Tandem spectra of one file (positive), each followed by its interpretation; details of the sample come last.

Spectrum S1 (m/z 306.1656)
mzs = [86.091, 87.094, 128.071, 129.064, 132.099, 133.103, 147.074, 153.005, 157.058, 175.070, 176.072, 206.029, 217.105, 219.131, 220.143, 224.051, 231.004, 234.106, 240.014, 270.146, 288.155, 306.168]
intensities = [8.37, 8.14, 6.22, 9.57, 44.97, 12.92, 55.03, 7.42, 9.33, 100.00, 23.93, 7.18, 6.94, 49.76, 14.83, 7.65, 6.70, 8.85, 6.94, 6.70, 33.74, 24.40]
ion = ["", "", "C6H10NO2+", "C5H9N2O2+", "", "", "C5H11N2O3+", "", "", "C6H11N2O4+", "", "", "C10H17O5+ (C2H7N3O lost)", "C9H19N2O4+ (C3H5NO2 lost)", "", "", "", "C8H16N3O5+ (C4H8O lost)", "", "C12H20N3O4+ (2 H2O lost)", "C12H22N3O5+ (H2O lost)", ""]
What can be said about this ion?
Ion C12H24N3O6+, likely [M+H]+ of C12H23N3O6; structure open. Class: Polypeptides. (p = 0.94). RT 1.0 min.
Possible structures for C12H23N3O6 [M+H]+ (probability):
  Ser-Ser-Leu, CC(C)CC(NC(=O)C(CO)NC(=O)C(N)CO)C(=O)O 0.30
  Ser-Ser-Ile, CCC(C)C(NC(=O)C(CO)NC(=O)C(N)CO)C(=O)O 0.11
  not listed 0.59

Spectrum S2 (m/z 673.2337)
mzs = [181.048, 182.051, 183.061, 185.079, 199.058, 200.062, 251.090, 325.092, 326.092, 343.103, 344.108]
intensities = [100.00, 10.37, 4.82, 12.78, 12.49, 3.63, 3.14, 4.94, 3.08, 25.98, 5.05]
ion = ["C9H9O4+", "", "", "C9H13O4+", "C9H11O5+", "", "", "C15H17O8+", "", "C15H19O9+", ""]
What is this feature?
Composition C30H41O17+; not identified further. Class: Tannins. (p = 0.99). RT 2.7 min.

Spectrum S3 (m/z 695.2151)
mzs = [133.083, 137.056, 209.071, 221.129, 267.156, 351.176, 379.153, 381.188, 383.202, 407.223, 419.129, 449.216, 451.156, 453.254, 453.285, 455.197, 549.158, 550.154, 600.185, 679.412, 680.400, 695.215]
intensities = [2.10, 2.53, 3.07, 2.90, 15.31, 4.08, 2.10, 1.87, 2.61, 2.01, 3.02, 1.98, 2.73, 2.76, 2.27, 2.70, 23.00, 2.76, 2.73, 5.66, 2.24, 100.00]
ion = ["", "C6H10NaO2+", "", "", "", "", "", "", "", "", "", "", "", "", "", "C24H32NaO7+", "", "", "", "", "", "C30H40NaO17+ precursor"]
What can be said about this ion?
Ion C30H40NaO17+, likely [M+Na]+ of C30H40O17; structure open. Class: Tannins. This ion alone may not settle the call. (p = 0.92). RT 2.7 min.

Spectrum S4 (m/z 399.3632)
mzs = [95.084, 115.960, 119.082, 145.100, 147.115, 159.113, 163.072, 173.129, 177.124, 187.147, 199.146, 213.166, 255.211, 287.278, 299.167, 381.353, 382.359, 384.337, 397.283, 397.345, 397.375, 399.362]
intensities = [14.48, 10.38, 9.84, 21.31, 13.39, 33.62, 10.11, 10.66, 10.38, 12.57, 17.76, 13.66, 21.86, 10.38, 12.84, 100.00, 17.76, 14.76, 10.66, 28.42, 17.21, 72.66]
ion = ["C7H11+", "", "", "C11H13+", "C11H15+", "", "", "", "", "C14H19+", "C15H19+", "", "C19H27+", "", "", "C28H45+ (H2O lost)", "", "", "", "", "", "C28H47O+ precursor"]
What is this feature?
Composition C28H47O+; not identified further. Class: Steroids and steroid derivatives. (p = 0.91). RT 5.8 min.
Possible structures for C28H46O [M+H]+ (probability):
  ergosta-5,7-dien-3betabeta-ol, CC(C)C(C)CCC(C)C1CCC2C3=CC=C4CC(O)CCC4(C)C3CCC21C 0.07
  Dihydrotachysterol, CC1CCC(O)CC1=CC=C1CCCC2(C)C1CCC2C(C)C=CC(C)C(C)C 0.07
  not listed 0.86

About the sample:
Organism: Homo sapiens
Instrument: maXis
Study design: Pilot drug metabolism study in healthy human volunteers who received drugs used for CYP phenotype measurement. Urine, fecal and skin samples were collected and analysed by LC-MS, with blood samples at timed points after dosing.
Sample: clinical group: healthy; material: skin
Project: DrugMetabolism
Tags: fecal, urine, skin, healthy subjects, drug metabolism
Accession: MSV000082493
